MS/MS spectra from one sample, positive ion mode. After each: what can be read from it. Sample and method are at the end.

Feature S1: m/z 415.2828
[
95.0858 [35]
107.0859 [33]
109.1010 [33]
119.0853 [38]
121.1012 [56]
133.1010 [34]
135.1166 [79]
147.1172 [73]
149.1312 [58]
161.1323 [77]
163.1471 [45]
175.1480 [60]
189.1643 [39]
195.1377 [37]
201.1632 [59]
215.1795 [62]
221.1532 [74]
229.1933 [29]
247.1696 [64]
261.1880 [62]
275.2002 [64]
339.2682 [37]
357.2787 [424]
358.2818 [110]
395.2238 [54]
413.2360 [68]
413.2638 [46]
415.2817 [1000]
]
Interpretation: The ion is C24H40NaO4+. Likely class: Steroids and steroid derivatives. tR 363 s.
Peaks: m/z 415.2817 C24H40NaO4+ (precursor); m/z 357.2787 C24H37O2+ loss of H3NaO2; m/z 339.2682 C24H35O+ loss of H5NaO3; m/z 275.2002 C18H27O2+ loss of C6H13NaO2; m/z 247.1696 C16H23O2+ loss of C8H17NaO2; m/z 221.1532 C14H21O2+ loss of C10H19NaO2; m/z 215.1795 C16H23+; m/z 201.1632 C15H21+; m/z 195.1377 C12H19O2+; m/z 189.1643 C14H21+; m/z 175.1480 C13H19+; m/z 163.1471 C12H19+; m/z 161.1323 C12H17+; m/z 149.1312 C11H17+; m/z 147.1172 C11H15+; m/z 135.1166 C10H15+; m/z 133.1010 C10H13+; m/z 121.1012 C9H13+; m/z 119.0853 C9H11+; m/z 109.1010 C8H13+; m/z 107.0859 C8H11+; m/z 95.0858 C7H11+

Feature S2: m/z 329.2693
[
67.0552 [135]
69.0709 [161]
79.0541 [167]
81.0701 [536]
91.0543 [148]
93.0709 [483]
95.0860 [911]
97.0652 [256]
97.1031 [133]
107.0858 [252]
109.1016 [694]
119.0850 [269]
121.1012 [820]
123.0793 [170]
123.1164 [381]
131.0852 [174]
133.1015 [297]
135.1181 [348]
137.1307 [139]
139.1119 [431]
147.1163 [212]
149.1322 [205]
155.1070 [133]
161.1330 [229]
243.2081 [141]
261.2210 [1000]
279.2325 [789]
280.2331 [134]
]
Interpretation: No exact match. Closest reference: 8-hydroxy-8-(3-octyloxiran-2-yl)octanoic acid, CCCCCCCCC1OC1C(O)CCCCCCC(=O)O ([M+H]+ 315.2530), shifted by +14.0157 (+CH2). So [M+H]+ of C19H36O4. The scaffold is a hypothesis. tR 390 s.
Peaks: m/z 279.2325 C18H31O2+ loss of CH6O2; m/z 261.2210 C18H29O+ loss of CH8O3; m/z 161.1330 C12H17+ loss of C7H20O4; m/z 149.1322 C11H17+ loss of C8H20O4; m/z 147.1163 C11H15+ loss of C8H22O4; m/z 133.1015 C10H13+ loss of C9H24O4; m/z 131.0852 C10H11+ loss of C9H26O4; m/z 123.1164 C9H15+; m/z 123.0793 C8H11O+; m/z 121.1012 C9H13+; m/z 119.0850 C9H11+; m/z 109.1016 C8H13+; m/z 107.0858 C8H11+; m/z 97.0652 C6H9O+; m/z 95.0860 C7H11+; m/z 93.0709 C7H9+; m/z 91.0543 C7H7+; m/z 81.0701 C6H9+; m/z 79.0541 C6H7+

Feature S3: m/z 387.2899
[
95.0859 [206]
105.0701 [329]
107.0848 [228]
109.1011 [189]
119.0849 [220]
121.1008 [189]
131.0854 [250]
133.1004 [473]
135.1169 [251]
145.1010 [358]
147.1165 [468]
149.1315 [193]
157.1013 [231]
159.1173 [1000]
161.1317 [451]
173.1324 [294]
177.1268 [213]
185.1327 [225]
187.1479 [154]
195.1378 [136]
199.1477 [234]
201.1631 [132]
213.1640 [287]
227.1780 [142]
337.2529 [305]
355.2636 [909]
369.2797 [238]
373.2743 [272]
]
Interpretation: The ion is C25H39O3+. Likely class: Steroids and steroid derivatives. tR 338 s.
Peaks: m/z 373.2743 C24H37O3+ loss of CH2; m/z 369.2797 C25H37O2+ loss of H2O; m/z 355.2636 C24H35O2+ loss of CH4O; m/z 337.2529 C24H33O+ loss of CH6O2; m/z 227.1780 C17H23+ loss of C8H16O3; m/z 213.1640 C16H21+ loss of C9H18O3; m/z 201.1631 C15H21+ loss of C10H18O3; m/z 199.1477 C15H19+ loss of C10H20O3; m/z 195.1378 C12H19O2+ loss of C13H20O; m/z 187.1479 C14H19+; m/z 185.1327 C14H17+; m/z 177.1268 C12H17O+; m/z 173.1324 C13H17+; m/z 161.1317 C12H17+; m/z 159.1173 C12H15+; m/z 157.1013 C12H13+; m/z 149.1315 C11H17+; m/z 147.1165 C11H15+; m/z 145.1010 C11H13+; m/z 135.1169 C10H15+; m/z 133.1004 C10H13+; m/z 131.0854 C10H11+; m/z 121.1008 C9H13+; m/z 119.0849 C9H11+; m/z 109.1011 C8H13+; m/z 107.0848 C8H11+; m/z 105.0701 C8H9+; m/z 95.0859 C7H11+

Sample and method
Source: Mus musculus
Acquired on: maXis
Study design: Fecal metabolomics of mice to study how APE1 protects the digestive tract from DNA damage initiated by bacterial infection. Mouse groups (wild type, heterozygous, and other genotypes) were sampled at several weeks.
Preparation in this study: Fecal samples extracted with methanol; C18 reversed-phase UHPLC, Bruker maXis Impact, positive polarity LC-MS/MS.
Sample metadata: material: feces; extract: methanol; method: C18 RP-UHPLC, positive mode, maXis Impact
Data set: SEED Mouse Fecal
